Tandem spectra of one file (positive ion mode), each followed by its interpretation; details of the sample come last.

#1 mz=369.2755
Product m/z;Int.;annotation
105.071;49;C8H9+
130.066;3;C9H8N+
265.135;6;
278.236;3;
279.244;8;C17H31N2O+ loss of C3H6O3
305.260;4;C19H33N2O+ loss of CH2O2 + H2O
321.254;3;C19H33N2O2+ loss of CH4O2
333.254;3;C20H33N2O2+ loss of 2 H2O
351.266;4;C20H35N2O3+ loss of H2O
369.275;100;C20H37N2O4+ (precursor)
Best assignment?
Level 4: C20H36N2O4 | [M+H]+. Observed at 349 s.

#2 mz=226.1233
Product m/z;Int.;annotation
83.061;11;
86.097;4;
105.034;100;C7H5O+ loss of C8H11N
105.071;30;C8H9+ loss of C7H7NO
127.051;13;
144.045;10;C9H6NO+ loss of C6H10
162.008;5;
194.107;3;
226.124;33;C15H16NO+ (precursor)
What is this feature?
Ion formula C15H16NO+; adduct and structure open. Likely class: Benzene and substituted derivatives. Observed at 349 s.

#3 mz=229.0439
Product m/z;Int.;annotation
86.007;35;C3H4NS+ loss of C9H5NO
144.045;100;C9H6NO+ loss of C3H3NS
229.044;19;C12H9N2OS+ (precursor)
Identity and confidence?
Likely formula C12H8N2OS ([M+H]+, ion C12H9N2OS+). Observed at 350 s.
Candidates for C12H8N2OS [M+H]+, with the chance of each: Indothiazinone, O=C(c1nccs1)c1c[nH]c2ccccc12 (0.30) | O=C(c1cncs1)c1c[nH]c2ccccc12 (in silico) (0.06) | other (0.64)

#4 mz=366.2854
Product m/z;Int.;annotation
81.071;13;C6H9+
97.066;7;C6H9O+
99.081;41;C6H11O+
101.097;10;C6H13O+
115.076;38;C6H11O2+
117.092;18;C6H13O2+
144.045;13;
157.123;100;C9H17O2+
175.134;10;C9H19O3+ loss of C9H21NO3
349.260;21;C18H37O6+ loss of NH3
Annotation?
Likely formula C18H36O6 ([M+NH4]+, ion C18H40NO6+). Observed at 351 s.
Candidates for C18H36O6 [M+NH4]+, with the chance of each: C=CCOCC(C)OCC(C)OCC(C)OCC(C)OCC(C)O (0.17) | CC1COC(C)COC(C)COC(C)COC(C)COC(C)CO1 (0.11) | 1,5,9,13,17,21-hexaoxacyclotetracosane, C1COCCCOCCCOCCCOCCCOCCCOC1 (0.07) | C=CCOC(C)COC(C)COC(C)COC(C)COC(C)CO (0.04) | other (0.61)

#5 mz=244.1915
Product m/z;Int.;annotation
86.097;100;C5H12N+ loss of C8H14O3
95.086;37;C7H11+ loss of C6H15NO3
113.097;4;
132.103;78;C6H14NO2+ loss of C7H12O
198.149;4;
198.186;3;
200.108;3;
209.154;3;
Identity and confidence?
Likely formula C13H25NO3 ([M+H]+, ion C13H26NO3+). Observed at 351 s.

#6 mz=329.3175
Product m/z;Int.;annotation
86.097;6;C5H12N+
98.061;8;C5H8NO+
103.124;7;C5H15N2+
112.076;6;C6H10NO+
266.249;100;C17H32NO+ loss of C2H9NO
284.259;73;C17H34NO2+ loss of C2H7N
311.306;14;C19H39N2O+ loss of H2O
329.317;96;C19H41N2O2+ (precursor)
What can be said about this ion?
Likely formula C19H40N2O2 ([M+H]+, ion C19H41N2O2+). Observed at 352 s.

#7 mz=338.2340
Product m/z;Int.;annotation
85.029;21;C4H5O2+
126.056;16;C6H8NO2+
144.066;20;C6H10NO3+ loss of C13H22O
165.055;7;C9H9O3+ loss of C10H23NO
175.112;8;C12H15O+ loss of C7H17NO3
221.118;100;C13H17O3+ loss of C6H15NO
264.161;6;C15H22NO3+ loss of C4H10O
277.181;22;C17H25O3+ loss of C2H7NO
282.171;10;C15H24NO4+ loss of C4H8
338.232;28;C19H32NO4+ (precursor)
Best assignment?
Ion formula C19H32NO4+; adduct and structure open. Observed at 353 s.

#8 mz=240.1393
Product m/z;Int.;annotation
91.055;22;C7H7+ loss of C9H11NO
105.071;100;C8H9+ loss of C8H9NO
122.097;64;C8H12N+ loss of C8H6O
240.139;32;C16H18NO+ (precursor)
Annotation?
Ion formula C16H18NO+; adduct and structure open. Likely class: Benzene and substituted derivatives. Observed at 354 s.

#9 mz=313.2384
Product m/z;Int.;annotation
81.071;18;C6H9+
99.081;34;C6H11O+
105.071;20;C8H9+
109.102;18;C8H13+
141.128;60;C9H17O+ loss of C9H16O3
163.112;17;C11H15O+ loss of C7H18O3
169.123;25;C10H17O2+ loss of C8H16O2
277.217;65;C18H29O2+ loss of 2 H2O
282.244;89;
295.228;100;C18H31O3+ loss of H2O
Best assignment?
Ion formula C18H33O4+; adduct and structure open. Observed at 354 s.

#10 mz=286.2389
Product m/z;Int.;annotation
102.092;100;C5H12NO+ loss of C11H20O2
120.103;4;C5H14NO2+ loss of C11H18O
211.170;20;C13H23O2+ loss of C3H9NO
253.122;7;
286.239;42;C16H32NO3+ (precursor)
Which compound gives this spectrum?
Best ion formula, uncertain: C16H32NO3+. Observed at 354 s.

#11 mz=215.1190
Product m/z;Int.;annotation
129.071;4;C10H9+ loss of C3H6N2O
130.066;29;C9H8N+ loss of C4H7NO
145.077;3;
156.081;100;C11H10N+ loss of C2H5NO
172.100;3;
173.108;39;C11H13N2+ loss of C2H2O
198.092;3;
215.119;16;C13H15N2O+ (precursor)
Which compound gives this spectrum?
Ion formula C13H15N2O+; adduct and structure open. Observed at 355 s.

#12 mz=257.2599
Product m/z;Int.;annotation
169.159;4;C11H21O+ loss of C4H12N2
226.217;100;C14H28NO+ loss of CH5N
240.233;13;C15H30NO+ loss of NH3
257.260;36;C15H33N2O+ (precursor)
Identity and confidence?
Likely formula C15H32N2O ([M+H]+, ion C15H33N2O+). Likely class: Fatty Acyls. Observed at 355 s.
Candidates for C15H32N2O [M+H]+, with the chance of each: N-(2-aminoethyl)-N-methyldodecanamide, CCCCCCCCCCCC(=O)N(C)CCN (0.21) | N-[2-(methylamino)ethyl]dodecanamide, CCCCCCCCCCCC(=O)NCCNC (0.13) | other (0.66)

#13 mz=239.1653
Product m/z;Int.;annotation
101.061;12;C5H9O2+ loss of C9H14O
121.102;25;C9H13+ loss of C5H10O3
123.081;100;C8H11O+ loss of C6H12O2
139.112;6;C9H15O+ loss of C5H8O2
145.102;4;
163.112;10;C11H15O+ loss of C3H8O2
181.123;7;C11H17O2+ loss of C3H6O
203.144;3;
Which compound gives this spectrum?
Ion formula C14H23O3+; adduct and structure open. Observed at 357 s.

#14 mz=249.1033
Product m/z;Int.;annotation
105.034;13;C7H5O+ loss of C9H8N2
161.072;60;C9H9N2O+ loss of C7H4
189.066;2;
249.103;100;C16H13N2O+ (precursor)
Identity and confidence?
Likely formula C16H12N2O ([M+H]+, ion C16H13N2O+). Observed at 359 s.
Candidates for C16H12N2O [M+H]+, with the chance of each: (4-methylquinazolin-2-yl)-phenylmethanone, Cc1nc(C(=O)c2ccccc2)nc2ccccc12 (0.33) | (4-aminoquinolin-2-yl)-phenylmethanone, Nc1cc(C(=O)c2ccccc2)nc2ccccc12 (0.09) | other (0.58)

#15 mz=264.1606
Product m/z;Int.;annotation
86.097;100;C5H12N+ loss of C10H10O3
91.055;31;C7H7+ loss of C8H15NO3
146.118;38;C7H16NO2+ loss of C8H6O
204.139;38;C13H18NO+ loss of C2H4O2
232.134;10;C14H18NO2+ loss of CH4O
264.163;5;C15H22NO3+ (precursor)
What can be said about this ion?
Ion formula C15H22NO3+; adduct and structure open. Likely class: Carboxylic acids and derivatives. Observed at 359 s.

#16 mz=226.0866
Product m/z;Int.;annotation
83.061;17;
120.045;28;C7H6NO+ loss of C7H6O
127.051;21;
144.045;15;C9H6NO+ loss of C5H6O
148.040;63;C8H6NO2+ loss of C6H6
180.082;18;C13H10N+ loss of CH2O2
184.116;13;
198.092;77;C13H12NO+ loss of CO
208.077;67;C14H10NO+ loss of H2O
226.088;100;C14H12NO2+ (precursor)
Annotation?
Likely formula C14H11NO2 ([M+H]+, ion C14H12NO2+). Observed at 360 s.

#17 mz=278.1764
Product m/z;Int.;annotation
85.066;4;C5H9O+ loss of C11H15NO2
95.086;11;C7H11+ loss of C9H13NO3
120.081;100;C8H10N+ phenylalanine immonium
166.087;55;C9H12NO2+ loss of C7H12O
232.134;3;C14H18NO2+ loss of C2H6O
Best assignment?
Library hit: Phe-C7:0; C16H23NO3; [M+H]+; CCCCCCC(=O)NC(Cc1ccccc1)C(=O)O. Observed at 361 s.

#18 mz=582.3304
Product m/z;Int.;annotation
86.097;36;C5H12N+
116.071;90;C5H10NO2+
159.092;100;C10H11N2+
182.155;84;C11H20NO+
210.150;54;C12H20NO2+
229.155;38;C11H21N2O3+
257.129;47;C15H17N2O2+
258.125;34;C14H16N3O2+
554.336;49;C30H44N5O5+ loss of CO
582.330;67;C31H44N5O6+ (precursor)
Identity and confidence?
Likely formula C31H43N5O6 ([M+H]+, ion C31H44N5O6+). Likely class: Peptidomimetics. Observed at 362 s.

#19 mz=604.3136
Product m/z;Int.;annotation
112.038;2;C3H7NNaO2+
250.143;2;C12H21NNaO3+
275.174;4;C14H24N2NaO2+
320.197;1;C15H27N3NaO3+
321.180;12;
390.239;2;C19H33N3NaO4+
461.255;15;C25H34N4NaO3+ loss of C6H9NO3
507.260;11;C26H36N4NaO5+ loss of C5H7NO
576.319;11;C30H43N5NaO5+ loss of CO
604.313;100;C31H43N5NaO6+ (precursor)
Best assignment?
Likely formula C31H43N5O6 ([M+Na]+, ion C31H43N5NaO6+). Likely class: Peptidomimetics. Observed at 362 s.

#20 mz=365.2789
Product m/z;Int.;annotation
95.086;2;
105.071;4;C8H9+
126.053;38;C4H9NNaO2+
240.233;27;C15H30NO+ loss of C4H8NNaO2
262.215;39;C15H29NNaO+ loss of C4H9NO2
307.273;50;C17H36N2NaO+ loss of C2H2O2
365.279;100;C19H38N2NaO3+ (precursor)
Identity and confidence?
[M+Na]+ of C19H38N2O3: Lauramidopropyl betaine, CCCCCCCCCCCC(=O)NCCC[N+](C)(C)CC(=O)[O-], or an isomer much like it. Likely class: Carboxylic acids and derivatives. Observed at 363 s.
Candidates for C19H38N2O3 [M+Na]+, with the chance of each: Lauramidopropyl betaine, CCCCCCCCCCCC(=O)NCCC[N+](C)(C)CC(=O)[O-] (0.93) | other (0.07)

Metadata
The study covers: Epicoccum, Bacillus
Acquired on: Q Exactive
Preparation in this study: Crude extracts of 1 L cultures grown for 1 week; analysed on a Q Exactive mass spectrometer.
Time: 1 week
Material: crude extract of culture
Project: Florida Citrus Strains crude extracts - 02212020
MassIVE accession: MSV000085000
